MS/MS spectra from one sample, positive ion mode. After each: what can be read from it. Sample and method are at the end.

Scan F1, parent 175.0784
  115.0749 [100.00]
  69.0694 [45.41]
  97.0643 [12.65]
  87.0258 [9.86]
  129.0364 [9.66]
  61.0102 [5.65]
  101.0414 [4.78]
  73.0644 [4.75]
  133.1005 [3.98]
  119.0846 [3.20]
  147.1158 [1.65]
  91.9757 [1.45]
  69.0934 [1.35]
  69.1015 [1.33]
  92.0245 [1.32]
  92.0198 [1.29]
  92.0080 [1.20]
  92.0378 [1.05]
Composition C8H15O2S+; not identified further. Retention 4.7 min.
Peak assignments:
m/z 61.0102 C2H5S+
m/z 69.0694 C5H9+
m/z 73.0644 C4H9O+
m/z 87.0258 C4H7S+
m/z 97.0643 C6H9O+
m/z 101.0414 C5H9S+
m/z 115.0749 C6H11O2+
m/z 129.0364 C6H9OS+

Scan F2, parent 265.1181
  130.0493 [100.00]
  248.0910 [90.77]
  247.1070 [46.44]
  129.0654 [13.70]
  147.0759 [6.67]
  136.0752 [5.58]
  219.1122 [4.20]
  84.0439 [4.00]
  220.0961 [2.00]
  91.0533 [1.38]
Formula C13H16N2O4, ion [M+H]+. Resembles Phenylacetylglutamine (NC(=O)CCC(NC(=O)Cc1ccccc1)C(=O)O) but not peak for peak; possibly an isomer. Compound class: Organic acids and derivatives / Carboxylic acids and derivatives. Retention 4.8 min.
Peak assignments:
m/z 84.0439 C4H6NO+
m/z 91.0533 C7H7+
m/z 129.0654 C5H9N2O2+
m/z 130.0493 C5H8NO3+
m/z 136.0752 C8H10NO+
m/z 147.0759 C5H11N2O3+
m/z 247.1070 C13H15N2O3+
m/z 248.0910 C13H14NO4+

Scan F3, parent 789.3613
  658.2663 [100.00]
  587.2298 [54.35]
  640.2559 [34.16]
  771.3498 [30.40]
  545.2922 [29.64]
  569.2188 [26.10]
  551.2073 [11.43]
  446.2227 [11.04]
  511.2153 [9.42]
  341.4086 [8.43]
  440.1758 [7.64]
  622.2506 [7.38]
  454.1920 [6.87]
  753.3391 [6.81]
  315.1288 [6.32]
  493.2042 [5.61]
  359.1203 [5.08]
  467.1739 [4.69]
Not annotated. Retention 5.0 min.

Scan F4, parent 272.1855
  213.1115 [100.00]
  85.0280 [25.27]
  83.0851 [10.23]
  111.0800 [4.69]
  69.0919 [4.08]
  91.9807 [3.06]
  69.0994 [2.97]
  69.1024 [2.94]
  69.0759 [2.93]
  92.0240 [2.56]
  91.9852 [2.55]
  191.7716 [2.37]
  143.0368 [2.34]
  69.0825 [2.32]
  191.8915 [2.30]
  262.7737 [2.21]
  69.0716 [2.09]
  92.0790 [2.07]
Composition C14H26NO4+; not identified further. Class: Fatty Acyls. Retention 5.6 min.
Peak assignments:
m/z 83.0851 C6H11+
m/z 85.0280 C4H5O2+
m/z 111.0800 C7H11O+
m/z 213.1115 C11H17O4+

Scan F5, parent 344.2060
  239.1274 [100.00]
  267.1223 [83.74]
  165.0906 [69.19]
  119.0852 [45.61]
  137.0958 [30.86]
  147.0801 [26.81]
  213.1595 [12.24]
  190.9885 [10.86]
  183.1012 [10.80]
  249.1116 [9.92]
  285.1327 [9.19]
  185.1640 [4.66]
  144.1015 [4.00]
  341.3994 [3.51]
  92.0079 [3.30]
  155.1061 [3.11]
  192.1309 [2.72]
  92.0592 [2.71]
Composition C17H30NO6+; not identified further. Retention 5.7 min.
Peak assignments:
m/z 119.0852 C9H11+
m/z 137.0958 C9H13O+
m/z 147.0801 C10H11O+
m/z 165.0906 C10H13O2+
m/z 183.1012 C10H15O3+
m/z 239.1274 C13H19O4+
m/z 249.1116 C14H17O4+
m/z 267.1223 C14H19O5+
m/z 285.1327 C14H21O6+

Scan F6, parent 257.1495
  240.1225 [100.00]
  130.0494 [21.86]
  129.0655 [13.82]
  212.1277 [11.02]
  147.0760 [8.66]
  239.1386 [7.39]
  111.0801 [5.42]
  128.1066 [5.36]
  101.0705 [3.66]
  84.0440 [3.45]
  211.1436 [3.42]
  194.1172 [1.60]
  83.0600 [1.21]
C12H21N2O4+; most likely C12H20N2O4 as [M+H]+. No structure assigned. Class: Carboxylic acids and derivatives. Retention 5.7 min.
Peak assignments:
m/z 111.0801 C7H11O+
m/z 128.1066 C7H14NO+
m/z 129.0655 C5H9N2O2+
m/z 130.0494 C5H8NO3+
m/z 147.0760 C5H11N2O3+
m/z 212.1277 C11H18NO3+
m/z 239.1386 C12H19N2O3+
m/z 240.1225 C12H18NO4+

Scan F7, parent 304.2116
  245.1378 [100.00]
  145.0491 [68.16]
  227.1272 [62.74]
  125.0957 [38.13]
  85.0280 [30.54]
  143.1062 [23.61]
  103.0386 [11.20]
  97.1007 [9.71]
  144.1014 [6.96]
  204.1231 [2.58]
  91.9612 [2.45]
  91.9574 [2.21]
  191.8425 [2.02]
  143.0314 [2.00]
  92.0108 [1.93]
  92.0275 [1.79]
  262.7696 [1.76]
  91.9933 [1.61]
Composition C15H30NO5+; not identified further. Retention 5.8 min.
Peak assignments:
m/z 85.0280 C4H5O2+
m/z 97.1007 C7H13+
m/z 103.0386 C4H7O3+
m/z 125.0957 C8H13O+
m/z 143.1062 C8H15O2+
m/z 144.1014 C7H14NO2+
m/z 145.0491 C6H9O4+
m/z 227.1272 C12H19O4+
m/z 245.1378 C12H21O5+

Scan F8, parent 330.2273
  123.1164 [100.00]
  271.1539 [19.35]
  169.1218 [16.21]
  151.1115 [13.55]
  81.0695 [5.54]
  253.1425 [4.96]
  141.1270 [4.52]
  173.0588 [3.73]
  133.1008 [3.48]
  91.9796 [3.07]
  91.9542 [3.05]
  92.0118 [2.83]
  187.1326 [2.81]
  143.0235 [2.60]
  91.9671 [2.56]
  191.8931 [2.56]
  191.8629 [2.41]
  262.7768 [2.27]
Composition C17H32NO5+; not identified further. Retention 5.9 min.
Peak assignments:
m/z 81.0695 C6H9+
m/z 123.1164 C9H15+
m/z 141.1270 C9H17O+
m/z 151.1115 C10H15O+
m/z 169.1218 C10H17O2+
m/z 253.1425 C14H21O4+
m/z 271.1539 C14H23O5+

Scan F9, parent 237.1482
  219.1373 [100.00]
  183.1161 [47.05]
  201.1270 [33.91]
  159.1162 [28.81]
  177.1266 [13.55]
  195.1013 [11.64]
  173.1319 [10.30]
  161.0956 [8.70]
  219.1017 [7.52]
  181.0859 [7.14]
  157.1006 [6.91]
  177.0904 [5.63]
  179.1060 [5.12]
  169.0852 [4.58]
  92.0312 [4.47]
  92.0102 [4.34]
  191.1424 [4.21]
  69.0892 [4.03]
Composition C14H21O3+; not identified further. Retention 6.1 min.
Peak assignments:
m/z 157.1006 C12H13+
m/z 159.1162 C12H15+
m/z 161.0956 C11H13O+
m/z 169.0852 C9H13O3+
m/z 173.1319 C13H17+
m/z 177.0904 C11H13O2+
m/z 177.1266 C12H17O+
m/z 179.1060 C11H15O2+
m/z 181.0859 C10H13O3+
m/z 183.1161 C14H15+
m/z 191.1424 C13H19O+
m/z 195.1013 C11H15O3+
m/z 201.1270 C14H17O+
m/z 219.1373 C14H19O2+

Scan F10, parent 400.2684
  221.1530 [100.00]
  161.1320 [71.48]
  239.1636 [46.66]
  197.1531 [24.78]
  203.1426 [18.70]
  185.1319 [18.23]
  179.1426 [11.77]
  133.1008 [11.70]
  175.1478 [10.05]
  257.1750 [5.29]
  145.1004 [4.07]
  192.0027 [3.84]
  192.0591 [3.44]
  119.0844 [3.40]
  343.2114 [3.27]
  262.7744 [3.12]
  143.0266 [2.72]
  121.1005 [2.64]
Composition C21H38NO6+; not identified further. Class: Fatty Acyls. Retention 6.9 min.
Peak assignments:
m/z 133.1008 C10H13+
m/z 145.1004 C11H13+
m/z 161.1320 C12H17+
m/z 175.1478 C13H19+
m/z 179.1426 C12H19O+
m/z 185.1319 C14H17+
m/z 197.1531 C12H21O2+
m/z 203.1426 C14H19O+
m/z 221.1530 C14H21O2+
m/z 239.1636 C14H23O3+
m/z 257.1750 C14H25O4+

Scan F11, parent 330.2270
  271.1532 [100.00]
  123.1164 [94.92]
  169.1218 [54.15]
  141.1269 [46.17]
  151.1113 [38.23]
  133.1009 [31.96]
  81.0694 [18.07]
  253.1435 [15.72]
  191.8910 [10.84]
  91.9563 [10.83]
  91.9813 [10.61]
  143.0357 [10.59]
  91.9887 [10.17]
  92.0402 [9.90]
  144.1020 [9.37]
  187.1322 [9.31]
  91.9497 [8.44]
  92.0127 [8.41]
Composition C17H32NO5+; not identified further. Retention 7.2 min.
Peak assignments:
m/z 81.0694 C6H9+
m/z 123.1164 C9H15+
m/z 133.1009 C10H13+
m/z 141.1269 C9H17O+
m/z 144.1020 C7H14NO2+
m/z 151.1113 C10H15O+
m/z 169.1218 C10H17O2+
m/z 187.1322 C10H19O3+
m/z 253.1435 C14H21O4+
m/z 271.1532 C14H23O5+

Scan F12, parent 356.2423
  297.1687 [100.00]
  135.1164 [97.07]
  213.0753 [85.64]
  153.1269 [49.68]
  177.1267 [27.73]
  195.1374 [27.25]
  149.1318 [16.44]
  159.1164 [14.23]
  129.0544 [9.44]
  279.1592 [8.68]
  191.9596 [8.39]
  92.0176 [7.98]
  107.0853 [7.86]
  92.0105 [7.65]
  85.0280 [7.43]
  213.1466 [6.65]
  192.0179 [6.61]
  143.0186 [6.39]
Composition C19H34NO5+; not identified further. Retention 7.6 min.
Peak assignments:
m/z 85.0280 C4H5O2+
m/z 107.0853 C8H11+
m/z 129.0544 C6H9O3+
m/z 135.1164 C10H15+
m/z 149.1318 C11H17+
m/z 153.1269 C10H17O+
m/z 159.1164 C12H15+
m/z 177.1267 C12H17O+
m/z 195.1374 C12H19O2+
m/z 213.0753 C10H13O5+
m/z 279.1592 C16H23O4+
m/z 297.1687 C16H25O5+

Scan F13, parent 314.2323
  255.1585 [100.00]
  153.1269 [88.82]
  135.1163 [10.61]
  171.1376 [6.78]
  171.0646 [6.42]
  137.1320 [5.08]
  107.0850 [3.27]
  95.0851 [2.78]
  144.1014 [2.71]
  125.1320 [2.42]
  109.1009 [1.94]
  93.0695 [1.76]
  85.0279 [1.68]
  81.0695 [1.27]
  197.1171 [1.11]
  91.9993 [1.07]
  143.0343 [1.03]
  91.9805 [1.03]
Composition C17H32NO4+; not identified further. Class: Fatty Acyls. Retention 7.7 min.
Peak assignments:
m/z 135.1163 C10H15+
m/z 137.1320 C10H17+
m/z 153.1269 C10H17O+
m/z 171.0646 C8H11O4+
m/z 171.1376 C10H19O2+
m/z 255.1585 C14H23O4+

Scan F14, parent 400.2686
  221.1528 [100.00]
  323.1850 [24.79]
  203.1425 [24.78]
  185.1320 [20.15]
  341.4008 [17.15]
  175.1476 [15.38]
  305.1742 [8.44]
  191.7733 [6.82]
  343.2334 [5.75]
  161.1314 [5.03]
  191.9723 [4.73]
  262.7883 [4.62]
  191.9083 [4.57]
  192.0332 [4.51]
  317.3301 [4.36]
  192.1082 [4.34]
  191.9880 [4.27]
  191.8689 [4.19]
Composition C21H38NO6+; not identified further. Retention 7.7 min.
Peak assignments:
m/z 161.1314 C12H17+
m/z 175.1476 C13H19+
m/z 185.1320 C14H17+
m/z 203.1425 C14H19O+
m/z 221.1528 C14H21O2+
m/z 305.1742 C18H25O4+
m/z 323.1850 C18H27O5+

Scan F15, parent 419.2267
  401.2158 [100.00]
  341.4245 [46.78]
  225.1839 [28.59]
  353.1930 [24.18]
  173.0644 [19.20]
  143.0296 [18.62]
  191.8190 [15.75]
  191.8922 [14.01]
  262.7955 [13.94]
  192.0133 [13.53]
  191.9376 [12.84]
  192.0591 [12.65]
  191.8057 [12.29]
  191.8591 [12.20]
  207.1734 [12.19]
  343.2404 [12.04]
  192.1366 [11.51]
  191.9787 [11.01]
Unassigned. Retention 8.1 min.

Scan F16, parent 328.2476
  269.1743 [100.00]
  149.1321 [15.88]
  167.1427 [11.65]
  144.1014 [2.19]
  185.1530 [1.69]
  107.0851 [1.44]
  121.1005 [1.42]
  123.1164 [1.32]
Composition C18H34NO4+; not identified further. Class: Fatty Acyls. Retention 8.6 min.
Peak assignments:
m/z 149.1321 C11H17+
m/z 167.1427 C11H19O+
m/z 269.1743 C15H25O4+

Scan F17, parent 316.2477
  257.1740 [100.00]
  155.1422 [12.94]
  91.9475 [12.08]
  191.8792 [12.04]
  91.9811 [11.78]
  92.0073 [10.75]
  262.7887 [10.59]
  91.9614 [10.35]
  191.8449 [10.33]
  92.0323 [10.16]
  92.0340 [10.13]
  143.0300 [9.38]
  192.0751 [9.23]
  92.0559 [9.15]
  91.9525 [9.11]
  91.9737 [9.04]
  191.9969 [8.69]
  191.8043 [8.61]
Composition C17H34NO4+; not identified further. Class: Fatty Acyls. Retention 8.7 min.
Peak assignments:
m/z 92.0340 C2H6NO3+
m/z 155.1422 C10H19O+
m/z 257.1740 C14H25O4+

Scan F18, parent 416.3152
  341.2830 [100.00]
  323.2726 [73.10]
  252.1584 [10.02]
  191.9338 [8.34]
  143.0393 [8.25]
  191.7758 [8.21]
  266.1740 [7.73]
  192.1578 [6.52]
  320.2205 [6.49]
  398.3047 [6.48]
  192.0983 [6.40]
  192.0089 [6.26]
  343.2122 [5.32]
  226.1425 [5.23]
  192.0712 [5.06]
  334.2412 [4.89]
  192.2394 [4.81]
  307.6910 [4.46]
Composition C26H42NO3+; not identified further. Class: Steroids and steroid derivatives. Retention 9.4 min.
Peak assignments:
m/z 226.1425 C12H20NO3+
m/z 252.1584 C14H22NO3+
m/z 266.1740 C15H24NO3+
m/z 320.2205 C19H30NO3+
m/z 323.2726 C24H35+
m/z 341.2830 C24H37O+
m/z 398.3047 C26H40NO2+

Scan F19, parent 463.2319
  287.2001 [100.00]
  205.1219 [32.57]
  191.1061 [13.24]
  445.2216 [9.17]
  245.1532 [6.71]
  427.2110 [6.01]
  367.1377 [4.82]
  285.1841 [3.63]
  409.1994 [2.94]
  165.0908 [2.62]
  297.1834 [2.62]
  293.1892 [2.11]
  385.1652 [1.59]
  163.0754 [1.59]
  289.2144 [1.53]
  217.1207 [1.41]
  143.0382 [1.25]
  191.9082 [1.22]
Composition C25H35O8+; not identified further. Retention 9.5 min.
Peak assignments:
m/z 191.1061 C12H15O2+
m/z 205.1219 C13H17O2+
m/z 245.1532 C16H21O2+
m/z 287.2001 C19H27O2+
m/z 367.1377 C18H23O8+
m/z 427.2110 C25H31O6+
m/z 445.2216 C25H33O7+

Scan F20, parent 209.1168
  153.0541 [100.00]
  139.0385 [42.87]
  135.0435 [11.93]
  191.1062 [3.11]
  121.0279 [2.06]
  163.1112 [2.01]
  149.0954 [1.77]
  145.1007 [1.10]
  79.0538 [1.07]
Composition C12H17O3+; not identified further. Retention 9.6 min.
Peak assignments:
m/z 135.0435 C8H7O2+
m/z 139.0385 C7H7O3+
m/z 153.0541 C8H9O3+

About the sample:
Species: Homo sapiens
Instrument: LTQ Orbitrap
Treatment: bilberry (Vaccinium myrtillus) supplement
Method: positive ionization, DDA, LTQ Orbitrap
Time: 24 h
Material: urine
Dataset: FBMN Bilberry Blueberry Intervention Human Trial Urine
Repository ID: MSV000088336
